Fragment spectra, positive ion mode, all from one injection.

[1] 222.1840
{58.065, 5%}(C3H8N+) {91.054, 1%}(C7H7+) {119.048, 5%}(C8H7O+) {135.043, 1%} {149.059, 1%} {163.038, 3%} {165.114, 1%}(C10H15NO+•) {178.122, 6%}(C11H16NO+) {194.153, 2%}(C12H20NO+) {204.100, 1%} {204.137, 1%} {204.174, 4%}(C14H22N+) {205.121, 1%} {222.184, 100%}(C14H24NO+ precursor)
Assignment: The ion is C14H24NO+. Observed at 6.4 min.

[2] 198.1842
{69.070, 37%}(C5H9+) {81.069, 32%}(C6H9+) {83.085, 86%}(C6H11+) {95.085, 24%}(C7H11+) {97.064, 26%}(C6H9O+) {97.101, 61%}(C7H13+) {100.075, 26%}(C5H10NO+) {107.085, 30%}(C8H11+) {111.080, 24%}(C7H11O+) {114.091, 28%}(C6H12NO+) {121.100, 26%}(C9H13+) {163.147, 88%}(C12H19+) {181.158, 56%}(C12H21O+) {198.184, 100%}(C12H24NO+ precursor)
Assignment: The ion is C12H24NO+. Observed at 6.4 min.

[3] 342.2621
{86.096, 14%}(C5H12N+) {156.137, 5%}(C9H18NO+) {172.132, 6%}(C9H18NO2+) {186.148, 5%}(C10H20NO2+) {207.137, 7%} {239.163, 5%}(C14H23O3+) {252.194, 17%}(C15H26NO2+) {256.189, 6%}(C14H26NO3+) {266.210, 8%}(C16H28NO2+) {282.241, 10%}(C17H32NO2+) {284.220, 63%}(C16H30NO3+) {292.225, 11%}(C18H30NO2+) {324.252, 32%}(C19H34NO3+) {342.263, 100%}(C19H36NO4+ precursor)
Assignment: The ion is C19H36NO4+. Observed at 6.4 min.

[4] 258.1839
{70.065, 7%}(C4H8N+) {95.085, 5%}(C7H11+) {104.106, 5%}(C5H14NO+) {106.065, 11%}(C7H8N+) {109.100, 6%}(C8H13+) {125.095, 10%}(C8H13O+) {133.100, 12%}(C10H13+) {134.096, 4%}(C9H12N+) {148.111, 5%}(C10H14N+) {158.095, 5%}(C11H12N+) {170.095, 10%}(C12H12N+) {226.158, 69%}(C16H20N+) {240.173, 4%}(C17H22N+) {258.184, 100%}(C17H24NO+ precursor)
Assignment: The ion is C17H24NO+. Observed at 6.4 min.

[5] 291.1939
{99.043, 24%}(C5H7O2+) {109.064, 25%}(C7H9O+) {111.080, 35%}(C7H11O+) {121.100, 58%}(C9H13+) {135.080, 25%}(C9H11O+) {145.100, 21%}(C11H13+) {151.074, 100%}(C9H11O2+) {153.090, 29%}(C9H13O2+) {189.126, 21%}(C13H17O+) {207.137, 58%}(C13H19O2+) {215.142, 34%}(C15H19O+) {233.152, 53%}(C15H21O2+) {255.173, 18%}(C18H23O+) {273.184, 32%}(C18H25O2+)
Assignment: The ion is C18H27O3+. Observed at 6.4 min.

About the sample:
Listed for the study as a whole: environmental samples, Synechococcus
Acquired on: Q Exactive Plus
Preparation in this study: Solid-phase extraction (PPL) of marine DOM; reversed-phase LC-MS/MS, positive mode, Q Exactive Plus.
Study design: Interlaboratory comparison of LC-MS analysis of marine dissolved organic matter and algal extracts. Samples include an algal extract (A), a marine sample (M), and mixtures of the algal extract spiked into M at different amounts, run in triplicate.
Material: algal extract
Method: positive mode MS2, Q Exactive Plus
Data set: DOM Inter-Laboratory-LCMS-2021-Lab030
